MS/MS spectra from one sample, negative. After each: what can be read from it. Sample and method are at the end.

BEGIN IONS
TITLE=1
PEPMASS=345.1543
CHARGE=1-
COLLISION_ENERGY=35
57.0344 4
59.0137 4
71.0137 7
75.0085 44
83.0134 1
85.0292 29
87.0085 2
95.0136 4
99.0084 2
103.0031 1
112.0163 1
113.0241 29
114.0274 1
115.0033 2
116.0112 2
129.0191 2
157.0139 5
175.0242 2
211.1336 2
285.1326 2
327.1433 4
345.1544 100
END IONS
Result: Ion C16H25O8-, likely [M-H]- of C16H26O8; structure open. Confidence 0.94. RT 364 s.
Annotated peaks: 345.1544: C16H25O8- (precursor) | 327.1433: C16H23O7- (H2O lost) | 175.0242: C6H7O6- (C10H18O2 lost) | 157.0139: C6H5O5- (C10H20O3 lost) | 129.0191: C5H5O4- | 113.0241: C5H5O3- | 95.0136: C5H3O2- | 87.0085: C3H3O3- | 85.0292: C4H5O2- | 75.0085: C2H3O3- | 71.0137: C3H3O2- | 59.0137: C2H3O2- | 57.0344: C3H5O-

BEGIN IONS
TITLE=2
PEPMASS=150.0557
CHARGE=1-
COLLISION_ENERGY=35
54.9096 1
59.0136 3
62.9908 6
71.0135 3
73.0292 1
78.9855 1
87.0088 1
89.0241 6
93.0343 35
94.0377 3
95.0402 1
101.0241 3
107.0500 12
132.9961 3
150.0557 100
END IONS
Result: Ion C8H8NO2-, likely [M-H]- of C8H9NO2; structure open. Confidence 0.99. RT 364 s.
Annotated peaks: 150.0557: C8H8NO2- (precursor) | 107.0500: C7H7O- (HNCO lost) | 93.0343: C6H5O- (C2H3NO lost) | 71.0135: C3H3O2- (C5H5N lost) | 59.0136: C2H3O2- (C6H5N lost)
Structure candidates for C8H9NO2 [M-H]-, most likely first: Mandelamide, NC(=O)C(O)c1ccccc1, p=18% | 4-Hydroxyphenylacetamide, NC(=O)Cc1ccc(O)cc1, p=8% | something else, p=74%

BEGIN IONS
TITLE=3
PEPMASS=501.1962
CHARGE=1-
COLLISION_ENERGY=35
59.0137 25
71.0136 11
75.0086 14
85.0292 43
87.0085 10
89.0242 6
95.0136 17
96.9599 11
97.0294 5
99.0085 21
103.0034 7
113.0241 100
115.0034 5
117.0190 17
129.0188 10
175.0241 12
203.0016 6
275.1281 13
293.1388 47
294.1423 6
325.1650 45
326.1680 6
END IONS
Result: Ion C23H33O12-, likely [M-H]- of C23H34O12; structure open. Confidence 0.99. RT 364 s.
Annotated peaks: 325.1650: C17H25O6- (C6H8O6 lost) | 293.1388: C16H21O5- | 275.1281: C16H19O4- | 175.0241: C6H7O6- | 129.0188: C5H5O4- | 117.0190: C4H5O4- | 115.0034: C4H3O4- | 113.0241: C5H5O3- | 103.0034: C3H3O4- | 99.0085: C4H3O3- | 97.0294: C5H5O2- | 95.0136: C5H3O2- | 89.0242: C3H5O3- | 87.0085: C3H3O3- | 85.0292: C4H5O2- | 75.0086: C2H3O3- | 71.0136: C3H3O2- | 59.0137: C2H3O2-

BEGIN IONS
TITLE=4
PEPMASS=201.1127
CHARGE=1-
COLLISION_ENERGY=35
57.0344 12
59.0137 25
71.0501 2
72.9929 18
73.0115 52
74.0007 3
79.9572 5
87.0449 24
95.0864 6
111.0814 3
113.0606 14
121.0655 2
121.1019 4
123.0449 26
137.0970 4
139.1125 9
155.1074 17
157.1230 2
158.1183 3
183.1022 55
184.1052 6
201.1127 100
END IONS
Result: Composition C10H17O4-; not identified further. Confidence 1.00. RT 364 s.
Annotated peaks: 201.1127: C10H17O4- (precursor) | 183.1022: C10H15O3- (H2O lost) | 157.1230: C9H17O2- (CO2 lost) | 155.1074: C9H15O2- (CH2O2 lost) | 139.1125: C9H15O- (CH2O3 lost) | 137.0970: C9H13O- (CH2O2 + H2O lost) | 123.0449: C7H7O2- (C3H10O2 lost) | 121.1019: C9H13- (CH4O4 lost) | 121.0655: C8H9O- (C2H8O3 lost) | 113.0606: C6H9O2- (C4H8O2 lost) | 111.0814: C7H11O- (C3H6O3 lost) | 95.0864: C7H11- (C3H6O4 lost) | 87.0449: C4H7O2- (C6H10O2 lost) | 72.9929: C2HO3- (C8H16O lost) | 59.0137: C2H3O2- (C8H14O2 lost) | 57.0344: C3H5O- (C7H12O3 lost)

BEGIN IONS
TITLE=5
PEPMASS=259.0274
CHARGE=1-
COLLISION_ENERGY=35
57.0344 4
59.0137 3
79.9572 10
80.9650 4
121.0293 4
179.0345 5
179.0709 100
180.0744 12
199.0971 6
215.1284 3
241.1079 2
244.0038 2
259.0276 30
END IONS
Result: Ion C10H11O6S-, likely [M-H]- of C10H12O6S; structure open. Class: Organic sulfuric acids and derivatives. Confidence 0.97. RT 364 s.
Annotated peaks: 259.0276: C10H11O6S- (precursor) | 179.0709: C10H11O3- (SO3 lost) | 179.0345: C9H7O4- (CH4O2S lost) | 80.9650: HO3S- (C10H10O3 lost)
Structure candidates for C10H12O6S [M-H]-, most likely first: CC(=O)CCc1ccc(O)c(OS(=O)(=O)O)c1 (in silico), p=13% | CC(=O)CCc1ccc(OS(=O)(=O)O)c(O)c1 (in silico), p=10% | something else, p=77%

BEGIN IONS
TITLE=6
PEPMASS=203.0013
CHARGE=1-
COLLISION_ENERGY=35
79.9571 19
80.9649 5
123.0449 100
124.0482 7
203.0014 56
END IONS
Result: Ion C7H7O5S-, likely [M-H]- of C7H8O5S; structure open. Class: Organic sulfuric acids and derivatives. Confidence 1.00. RT 365 s.
Annotated peaks: 203.0014: C7H7O5S- (precursor) | 123.0449: C7H7O2- (SO3 lost) | 80.9649: HO3S- (C7H6O2 lost)
Structure candidates for C7H8O5S [M-H]-, most likely first: 2-Methoxyphenol sulfate, COc1ccccc1OS(=O)(=O)O, p=26% | 3-Methoxyphenol sulfate, COc1cccc(OS(=O)(=O)O)c1, p=7% | something else, p=67%

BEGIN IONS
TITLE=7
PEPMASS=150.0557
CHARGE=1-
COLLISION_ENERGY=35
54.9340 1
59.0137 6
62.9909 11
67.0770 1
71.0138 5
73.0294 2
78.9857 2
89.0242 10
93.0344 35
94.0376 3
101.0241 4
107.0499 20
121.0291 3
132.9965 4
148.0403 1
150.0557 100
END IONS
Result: Ion C8H8NO2-, likely [M-H]- of C8H9NO2; structure open. Confidence 0.99. RT 365 s.
Annotated peaks: 150.0557: C8H8NO2- (precursor) | 121.0291: C7H5O2- (CH3N lost) | 107.0499: C7H7O- (HNCO lost) | 93.0344: C6H5O- (C2H3NO lost) | 73.0294: C3H5O2- (C5H3N lost) | 71.0138: C3H3O2- (C5H5N lost) | 59.0137: C2H3O2- (C6H5N lost)
Structure candidates for C8H9NO2 [M-H]-, most likely first: Mandelamide, NC(=O)C(O)c1ccccc1, p=18% | 4-Hydroxyphenylacetamide, NC(=O)Cc1ccc(O)cc1, p=8% | something else, p=74%

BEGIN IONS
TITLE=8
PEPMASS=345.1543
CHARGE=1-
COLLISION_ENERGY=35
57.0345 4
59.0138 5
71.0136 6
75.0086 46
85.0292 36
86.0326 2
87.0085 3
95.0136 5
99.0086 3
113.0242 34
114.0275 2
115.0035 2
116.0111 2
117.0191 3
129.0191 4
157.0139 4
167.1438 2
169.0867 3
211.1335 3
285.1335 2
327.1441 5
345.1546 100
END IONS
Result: Ion C16H25O8-, likely [M-H]- of C16H26O8; structure open. Confidence 0.93. RT 365 s.
Annotated peaks: 345.1546: C16H25O8- (precursor) | 327.1441: C16H23O7- (H2O lost) | 211.1335: C12H19O3- (C4H6O5 lost) | 169.0867: C9H13O3- (C7H12O5 lost) | 157.0139: C6H5O5- (C10H20O3 lost) | 129.0191: C5H5O4- | 117.0191: C4H5O4- | 115.0035: C4H3O4- | 113.0242: C5H5O3- | 99.0086: C4H3O3- | 95.0136: C5H3O2- | 87.0085: C3H3O3- | 85.0292: C4H5O2- | 75.0086: C2H3O3- | 71.0136: C3H3O2- | 59.0138: C2H3O2- | 57.0345: C3H5O-

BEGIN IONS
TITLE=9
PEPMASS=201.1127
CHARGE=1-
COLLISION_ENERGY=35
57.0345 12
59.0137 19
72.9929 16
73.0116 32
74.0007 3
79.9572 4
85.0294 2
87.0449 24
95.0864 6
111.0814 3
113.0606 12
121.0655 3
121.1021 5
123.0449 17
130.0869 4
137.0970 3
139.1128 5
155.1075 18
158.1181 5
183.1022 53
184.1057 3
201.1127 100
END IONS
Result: Composition C10H17O4-; not identified further. Confidence 1.00. RT 365 s.
Annotated peaks: 201.1127: C10H17O4- (precursor) | 183.1022: C10H15O3- (H2O lost) | 155.1075: C9H15O2- (CH2O2 lost) | 139.1128: C9H15O- (CH2O3 lost) | 137.0970: C9H13O- (CH2O2 + H2O lost) | 123.0449: C7H7O2- (C3H10O2 lost) | 121.1021: C9H13- (CH4O4 lost) | 121.0655: C8H9O- (C2H8O3 lost) | 113.0606: C6H9O2- (C4H8O2 lost) | 111.0814: C7H11O- (C3H6O3 lost) | 95.0864: C7H11- (C3H6O4 lost) | 87.0449: C4H7O2- (C6H10O2 lost) | 72.9929: C2HO3- (C8H16O lost) | 59.0137: C2H3O2- (C8H14O2 lost) | 57.0345: C3H5O- (C7H12O3 lost)

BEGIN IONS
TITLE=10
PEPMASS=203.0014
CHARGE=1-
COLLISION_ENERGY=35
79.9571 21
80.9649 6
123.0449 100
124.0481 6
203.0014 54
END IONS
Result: Ion C7H7O5S-, likely [M-H]- of C7H8O5S; structure open. Class: Organic sulfuric acids and derivatives. Confidence 1.00. RT 366 s.
Annotated peaks: 203.0014: C7H7O5S- (precursor) | 123.0449: C7H7O2- (SO3 lost) | 80.9649: HO3S- (C7H6O2 lost)
Structure candidates for C7H8O5S [M-H]-, most likely first: 2-Methoxyphenol sulfate, COc1ccccc1OS(=O)(=O)O, p=26% | 3-Methoxyphenol sulfate, COc1cccc(OS(=O)(=O)O)c1, p=7% | something else, p=67%

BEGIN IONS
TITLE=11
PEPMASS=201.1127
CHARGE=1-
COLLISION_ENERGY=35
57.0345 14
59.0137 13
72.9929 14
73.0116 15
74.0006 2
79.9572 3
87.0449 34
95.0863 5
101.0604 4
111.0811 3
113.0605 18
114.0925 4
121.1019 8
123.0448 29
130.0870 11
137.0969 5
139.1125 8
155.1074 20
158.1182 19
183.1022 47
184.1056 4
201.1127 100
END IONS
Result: Composition C10H17O4-; not identified further. Confidence 1.00. RT 366 s.
Annotated peaks: 201.1127: C10H17O4- (precursor) | 183.1022: C10H15O3- (H2O lost) | 155.1074: C9H15O2- (CH2O2 lost) | 139.1125: C9H15O- (CH2O3 lost) | 137.0969: C9H13O- (CH2O2 + H2O lost) | 123.0448: C7H7O2- (C3H10O2 lost) | 121.1019: C9H13- (CH4O4 lost) | 113.0605: C6H9O2- (C4H8O2 lost) | 111.0811: C7H11O- (C3H6O3 lost) | 101.0604: C5H9O2- (C5H8O2 lost) | 95.0863: C7H11- (C3H6O4 lost) | 87.0449: C4H7O2- (C6H10O2 lost) | 72.9929: C2HO3- (C8H16O lost) | 59.0137: C2H3O2- (C8H14O2 lost) | 57.0345: C3H5O- (C7H12O3 lost)

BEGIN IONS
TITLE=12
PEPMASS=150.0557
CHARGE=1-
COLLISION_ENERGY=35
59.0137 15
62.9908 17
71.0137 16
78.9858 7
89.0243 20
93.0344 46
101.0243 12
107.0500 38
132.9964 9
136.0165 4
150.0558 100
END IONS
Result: Ion C8H8NO2-, likely [M-H]- of C8H9NO2; structure open. Confidence 0.99. RT 366 s.
Annotated peaks: 150.0558: C8H8NO2- (precursor) | 107.0500: C7H7O- (HNCO lost) | 93.0344: C6H5O- (C2H3NO lost) | 71.0137: C3H3O2- (C5H5N lost) | 59.0137: C2H3O2- (C6H5N lost)
Structure candidates for C8H9NO2 [M-H]-, most likely first: Mandelamide, NC(=O)C(O)c1ccccc1, p=18% | 4-Hydroxyphenylacetamide, NC(=O)Cc1ccc(O)cc1, p=8% | something else, p=74%

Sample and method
Acquired on: Thermo Orbitrap Exploris 480
Study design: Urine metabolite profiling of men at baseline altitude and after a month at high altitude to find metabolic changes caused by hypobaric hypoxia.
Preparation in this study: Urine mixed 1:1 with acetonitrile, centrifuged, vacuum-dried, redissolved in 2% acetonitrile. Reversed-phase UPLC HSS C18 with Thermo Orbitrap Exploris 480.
Run details: run type: pooled QC; material: Urine; chromatography: Reversed phase; ACQUITY UPLC HSS C18 (100 x 2.1mm,1.8um)
Data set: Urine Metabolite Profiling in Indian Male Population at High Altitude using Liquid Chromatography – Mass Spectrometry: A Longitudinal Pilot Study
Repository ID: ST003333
